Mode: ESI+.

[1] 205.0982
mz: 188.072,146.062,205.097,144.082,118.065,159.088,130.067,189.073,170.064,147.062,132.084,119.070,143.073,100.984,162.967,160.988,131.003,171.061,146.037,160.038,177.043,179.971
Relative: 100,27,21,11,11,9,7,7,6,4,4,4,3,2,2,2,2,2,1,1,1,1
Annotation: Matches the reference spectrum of Tryptophan. Formula C11H12N2O2, ion [M+H]+, structure NC(Cc1c[nH]c2ccccc12)C(=O)O. The isomer O=C(O)CNCc1c[nH]c2ccccc12 fits about as well. Retention time: 2.1 min.
Peaks:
m/z 118.065 C8H8N+ loss of C3H5NO2
m/z 188.072 C11H10NO2+ loss of NH3
m/z 205.097 precursor

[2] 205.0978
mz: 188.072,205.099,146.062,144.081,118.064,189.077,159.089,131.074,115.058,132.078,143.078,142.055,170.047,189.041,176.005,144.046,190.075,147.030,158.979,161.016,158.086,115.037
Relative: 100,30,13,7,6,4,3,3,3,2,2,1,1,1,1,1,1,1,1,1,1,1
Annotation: Level 2: Tryptophan | C11H12N2O2 | [M+H]+ | NC(Cc1c[nH]c2ccccc12)C(=O)O The spectrum does not separate it from O=C(O)CNCc1c[nH]c2ccccc12. Compound class: Indoles and derivatives. Retention time: 2.1 min.
Peaks:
m/z 144.081 C10H10N+ loss of CH3NO2
m/z 188.072 C11H10NO2+ loss of NH3
m/z 205.099 precursor

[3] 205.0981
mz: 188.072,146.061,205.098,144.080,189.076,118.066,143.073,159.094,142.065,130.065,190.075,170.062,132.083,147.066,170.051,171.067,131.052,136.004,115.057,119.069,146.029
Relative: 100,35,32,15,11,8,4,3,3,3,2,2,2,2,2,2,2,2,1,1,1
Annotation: Tryptophan, C11H12N2O2, [M+H]+, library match (level 2). SMILES c12ccccc1[nH]cc2CC(N)C(=O)O Could also be O=C(O)CNCc1c[nH]c2ccccc12. Belongs to Organoheterocyclic compounds / Indoles and derivatives. Retention time: 2.2 min.
Peaks:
m/z 130.065 C9H8N+ loss of C2H5NO2
m/z 142.065 C10H8N+ loss of CH5NO2
m/z 146.061 C9H8NO+ loss of C2H5NO
m/z 188.072 C11H10NO2+ loss of NH3
m/z 205.098 precursor

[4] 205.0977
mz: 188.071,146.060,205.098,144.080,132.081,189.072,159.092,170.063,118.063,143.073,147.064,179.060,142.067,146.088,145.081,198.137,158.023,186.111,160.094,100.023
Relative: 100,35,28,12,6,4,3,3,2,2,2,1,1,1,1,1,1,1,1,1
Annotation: C11H12N2O2, seen as [M+H]+. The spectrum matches Tryptophan, NC(Cc1c[nH]c2ccccc12)C(=O)O (MSI level 2). Ambiguous: O=C(O)CNCc1c[nH]c2ccccc12 fits too. Belongs to Organoheterocyclic compounds > Indoles and derivatives. Retention time: 2.4 min.
Peaks:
m/z 132.081 C9H10N+ loss of C2H3NO2
m/z 146.060 C9H8NO+ loss of C2H5NO
m/z 159.092 C10H11N2+ loss of CH2O2
m/z 188.071 C11H10NO2+ loss of NH3
m/z 205.098 precursor

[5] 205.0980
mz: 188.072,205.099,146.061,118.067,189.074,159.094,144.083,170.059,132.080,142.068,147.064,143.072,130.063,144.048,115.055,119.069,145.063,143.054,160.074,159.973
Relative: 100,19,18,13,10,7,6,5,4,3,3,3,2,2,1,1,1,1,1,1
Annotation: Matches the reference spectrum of Tryptophan. Formula C11H12N2O2, ion [M+H]+, structure NC(Cc1c[nH]c2ccccc12)C(=O)O. Ambiguous: O=C(O)CNCc1c[nH]c2ccccc12 fits too. Compound class: Organoheterocyclic compounds > Indoles and derivatives. Retention time: 2.4 min.
Peaks:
m/z 115.055 C9H7+ loss of C2H6N2O2
m/z 146.061 C9H8NO+ loss of C2H5NO
m/z 170.059 C11H8NO+ loss of H2O + NH3
m/z 188.072 C11H10NO2+ loss of NH3
m/z 205.099 precursor

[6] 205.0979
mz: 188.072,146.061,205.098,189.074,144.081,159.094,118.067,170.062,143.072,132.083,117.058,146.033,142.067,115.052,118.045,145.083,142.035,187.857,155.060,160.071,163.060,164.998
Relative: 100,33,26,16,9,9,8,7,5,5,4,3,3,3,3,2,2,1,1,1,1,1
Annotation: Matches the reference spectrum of Tryptophan. Formula C11H12N2O2, ion [M+H]+, structure NC(Cc1c[nH]c2ccccc12)C(=O)O. The spectrum does not separate it from O=C(O)CNCc1c[nH]c2ccccc12. Retention time: 2.4 min.
Peaks:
m/z 144.081 C10H10N+ loss of CH3NO2
m/z 146.061 C9H8NO+ loss of C2H5NO
m/z 188.072 C11H10NO2+ loss of NH3
m/z 205.098 precursor

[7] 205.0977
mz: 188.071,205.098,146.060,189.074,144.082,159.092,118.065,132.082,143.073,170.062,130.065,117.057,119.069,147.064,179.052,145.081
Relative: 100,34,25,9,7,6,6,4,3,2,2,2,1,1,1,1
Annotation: Level 2: Tryptophan | C11H12N2O2 | [M+H]+ | NC(Cc1c[nH]c2ccccc12)C(=O)O Alternative with the same formula: O=C(O)CNCc1c[nH]c2ccccc12. Retention time: 2.5 min.
Peaks:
m/z 118.065 C8H8N+ loss of C3H5NO2
m/z 144.082 C10H10N+ loss of CH3NO2
m/z 146.060 C9H8NO+ loss of C2H5NO
m/z 159.092 C10H11N2+ loss of CH2O2
m/z 188.071 C11H10NO2+ loss of NH3
m/z 205.098 precursor

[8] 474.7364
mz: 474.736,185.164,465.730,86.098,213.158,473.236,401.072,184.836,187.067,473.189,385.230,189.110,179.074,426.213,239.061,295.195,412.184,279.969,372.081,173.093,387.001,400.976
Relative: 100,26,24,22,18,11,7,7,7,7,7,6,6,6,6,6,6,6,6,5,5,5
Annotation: No confident match or formula. Retention time: 2.6 min.

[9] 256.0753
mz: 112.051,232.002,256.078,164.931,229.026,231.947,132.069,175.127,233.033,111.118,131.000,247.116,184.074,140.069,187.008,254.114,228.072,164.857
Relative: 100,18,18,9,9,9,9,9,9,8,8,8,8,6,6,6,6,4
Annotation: Unknown. Retention time: 2.6 min.

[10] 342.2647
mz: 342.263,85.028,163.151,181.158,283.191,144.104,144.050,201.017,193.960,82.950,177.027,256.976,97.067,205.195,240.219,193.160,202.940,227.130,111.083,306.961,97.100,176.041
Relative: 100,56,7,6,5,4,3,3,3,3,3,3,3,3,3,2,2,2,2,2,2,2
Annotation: The ion is C19H36NO4+. Likely class: Fatty Acyls. Confidence 1.00. Retention time: 6.5 min.
Peaks:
m/z 85.028 C4H5O2+
m/z 181.158 C12H21O+
m/z 193.160 C13H21O+
m/z 205.195 C15H25+
m/z 283.191 C16H27O4+ loss of C3H9N
m/z 342.263 precursor

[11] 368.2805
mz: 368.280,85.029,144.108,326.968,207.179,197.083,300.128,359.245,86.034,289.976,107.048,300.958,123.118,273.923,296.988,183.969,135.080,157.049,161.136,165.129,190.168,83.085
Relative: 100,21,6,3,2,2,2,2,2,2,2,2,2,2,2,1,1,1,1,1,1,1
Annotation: The ion is C21H38NO4+. Confidence 0.97. Retention time: 6.9 min.
Peaks:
m/z 83.085 C6H11+
m/z 85.029 C4H5O2+
m/z 107.048 C7H7O+
m/z 123.118 C9H15+
m/z 135.080 C9H11O+
m/z 157.049 C7H9O4+
m/z 368.280 precursor

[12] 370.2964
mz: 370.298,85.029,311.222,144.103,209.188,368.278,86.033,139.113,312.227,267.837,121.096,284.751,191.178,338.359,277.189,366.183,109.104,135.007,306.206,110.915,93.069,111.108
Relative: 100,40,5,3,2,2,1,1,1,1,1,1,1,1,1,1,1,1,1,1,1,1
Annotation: CAR 14:1, C21H39NO4, [M+H]+; acylcarnitine by its class-specific fragments. The chain is known only by its carbons and double bonds. Retention time: 7.3 min.
Peaks:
m/z 85.029 C4H5O2+
m/z 144.103 C7H14NO2+
m/z 311.222 C18H31O4+ loss of C3H9N
m/z 370.298 precursor

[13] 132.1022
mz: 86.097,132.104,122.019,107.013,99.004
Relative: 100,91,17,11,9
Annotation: C6H14NO2+; most likely C6H13NO2 as [M+H]+. No structure assigned. Likely class: Carboxylic acids and derivatives. Confidence 0.95. Retention time: 7.4 min.
Peaks:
m/z 86.097 C5H12N+ loss of CH2O2
m/z 132.104 precursor
Chance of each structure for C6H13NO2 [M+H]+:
Isoleucine, CCC(C)C(N)C(=O)O 0.27
Leucine, CC(C)CC(N)C(=O)O 0.05
something else 0.68

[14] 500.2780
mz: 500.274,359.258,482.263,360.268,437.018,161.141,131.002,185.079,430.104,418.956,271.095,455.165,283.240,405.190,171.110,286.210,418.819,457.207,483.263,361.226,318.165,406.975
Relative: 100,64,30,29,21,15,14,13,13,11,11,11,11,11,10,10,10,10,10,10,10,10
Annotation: Formula only (level 4): ion C25H43NO7P+; adduct uncertain. Retention time: 7.5 min.
Peaks:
m/z 271.095 C9H20O7P+
m/z 359.258 C23H35O3+
m/z 360.268 C19H39NO3P+
m/z 361.226 C21H31NO4+•
m/z 500.274 precursor

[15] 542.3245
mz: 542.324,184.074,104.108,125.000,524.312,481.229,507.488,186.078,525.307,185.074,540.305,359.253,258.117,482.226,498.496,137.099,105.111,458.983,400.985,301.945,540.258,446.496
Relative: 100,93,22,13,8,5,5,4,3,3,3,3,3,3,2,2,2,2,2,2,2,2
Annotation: [M+H]+ of LPC 20:5, C28H48NO7P (rule-based lipid annotation). Double-bond position and branching are not determined. Retention time: 7.6 min.
Peaks:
m/z 104.108 C5H14NO+
m/z 125.000 C2H6O4P+
m/z 184.074 C5H15NO4P+
m/z 542.324 precursor

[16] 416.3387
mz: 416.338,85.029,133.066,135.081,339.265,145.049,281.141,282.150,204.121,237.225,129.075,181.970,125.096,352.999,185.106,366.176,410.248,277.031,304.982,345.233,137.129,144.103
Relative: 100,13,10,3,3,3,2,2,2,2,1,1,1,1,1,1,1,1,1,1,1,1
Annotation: Level 3: CAR 16:0;O | C23H45NO5 | [M+H]+. Retention time: 7.7 min.
Peaks:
m/z 85.029 C4H5O2+
m/z 125.096 C8H13O+
m/z 133.066 C9H9O+
m/z 135.081 C9H11O+
m/z 144.103 C7H14NO2+
m/z 416.338 precursor

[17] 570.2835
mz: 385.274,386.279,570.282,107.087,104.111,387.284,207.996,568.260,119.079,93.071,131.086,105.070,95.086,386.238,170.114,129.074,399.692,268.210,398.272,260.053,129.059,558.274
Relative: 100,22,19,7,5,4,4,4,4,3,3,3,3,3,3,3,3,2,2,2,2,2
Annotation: The ion is C28H45NO9P+. Confidence 0.94. Retention time: 7.8 min.

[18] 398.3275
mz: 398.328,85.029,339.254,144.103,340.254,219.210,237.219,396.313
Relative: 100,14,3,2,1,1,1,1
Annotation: Fragments are those of a acylcarnitine. Mass fits CAR 16:1, C23H43NO4, as [M+H]+. Retention time: 8.0 min.
Peaks:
m/z 85.029 C4H5O2+
m/z 144.103 C7H14NO2+
m/z 339.254 C20H35O4+ loss of C3H9N
m/z 398.328 precursor

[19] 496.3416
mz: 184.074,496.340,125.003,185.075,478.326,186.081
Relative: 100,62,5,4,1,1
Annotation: The ion is C24H51NO7P+. Likely class: Glycerophospholipids. Confidence 0.99. Retention time: 8.0 min.
Peaks:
m/z 184.074 C5H15NO4P+
m/z 496.340 precursor

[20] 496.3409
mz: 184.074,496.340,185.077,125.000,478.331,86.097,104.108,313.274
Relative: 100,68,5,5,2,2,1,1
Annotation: The ion is C24H51NO7P+. Confidence 0.99. Retention time: 8.1 min.
Peaks:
m/z 125.000 C2H6O4P+
m/z 184.074 C5H15NO4P+
m/z 496.340 precursor

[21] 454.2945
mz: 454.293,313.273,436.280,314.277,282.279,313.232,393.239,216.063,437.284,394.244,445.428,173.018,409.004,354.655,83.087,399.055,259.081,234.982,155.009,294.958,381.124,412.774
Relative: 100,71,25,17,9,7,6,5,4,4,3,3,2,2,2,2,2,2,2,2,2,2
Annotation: LPE 16:0, C21H44NO7P, [M+H]+; lysophosphatidylethanolamine by its class-specific fragments. Branching and the place of the chain on the backbone are not determined. Retention time: 8.1 min.
Peaks:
m/z 216.063 C5H15NO6P+
m/z 282.279 C18H36NO+
m/z 313.273 C19H37O3+
m/z 393.239 C19H38O6P+ loss of C2H7NO
m/z 454.293 precursor

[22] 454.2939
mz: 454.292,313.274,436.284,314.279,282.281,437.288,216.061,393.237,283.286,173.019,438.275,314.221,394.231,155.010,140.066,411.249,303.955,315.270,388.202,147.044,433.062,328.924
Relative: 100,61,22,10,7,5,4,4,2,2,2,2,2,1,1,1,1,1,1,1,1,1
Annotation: Fragments are those of a lysophosphatidylethanolamine. Mass fits LPE 16:0, C21H44NO7P, as [M+H]+. The spectrum gives chain length, not branching or attachment site. Retention time: 8.1 min.
Peaks:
m/z 282.281 C18H36NO+
m/z 313.274 C19H37O3+
m/z 436.284 C21H43NO6P+ loss of H2O
m/z 454.292 precursor

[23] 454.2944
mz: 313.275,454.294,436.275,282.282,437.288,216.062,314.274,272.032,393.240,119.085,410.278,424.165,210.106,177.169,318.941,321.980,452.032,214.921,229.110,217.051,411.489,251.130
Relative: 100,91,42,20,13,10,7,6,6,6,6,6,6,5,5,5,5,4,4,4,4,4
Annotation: Lipid: LPE 16:0 (C21H44NO7P, [M+H]+). The spectrum gives chain length, not branching or attachment site. Retention time: 8.2 min.
Peaks:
m/z 119.085 C9H11+
m/z 313.275 C19H37O3+
m/z 393.240 C19H38O6P+ loss of C2H7NO
m/z 454.294 precursor

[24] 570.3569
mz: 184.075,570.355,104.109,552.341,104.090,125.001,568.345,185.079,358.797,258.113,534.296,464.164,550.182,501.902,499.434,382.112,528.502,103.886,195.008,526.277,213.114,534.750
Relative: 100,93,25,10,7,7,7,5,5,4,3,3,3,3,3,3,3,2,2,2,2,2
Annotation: Level 3: LPC 22:5 | C30H52NO7P | [M+H]+. Double-bond position and branching are not determined. Retention time: 8.2 min.
Peaks:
m/z 125.001 C2H6O4P+
m/z 570.355 precursor

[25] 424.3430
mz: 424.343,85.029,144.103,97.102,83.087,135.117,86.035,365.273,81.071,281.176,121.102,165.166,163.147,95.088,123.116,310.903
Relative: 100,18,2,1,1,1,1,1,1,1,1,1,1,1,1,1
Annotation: The ion is C25H46NO4+. Likely class: Fatty Acyls. Confidence 1.00. Retention time: 8.2 min.
Peaks:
m/z 81.071 C6H9+
m/z 85.029 C4H5O2+
m/z 97.102 C7H13+
m/z 121.102 C9H13+
m/z 135.117 C10H15+
m/z 144.103 C7H14NO2+
m/z 281.176 C16H25O4+
m/z 424.343 precursor

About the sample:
Organism: Mus musculus
Acquired on: maXis
Material: placenta
Study: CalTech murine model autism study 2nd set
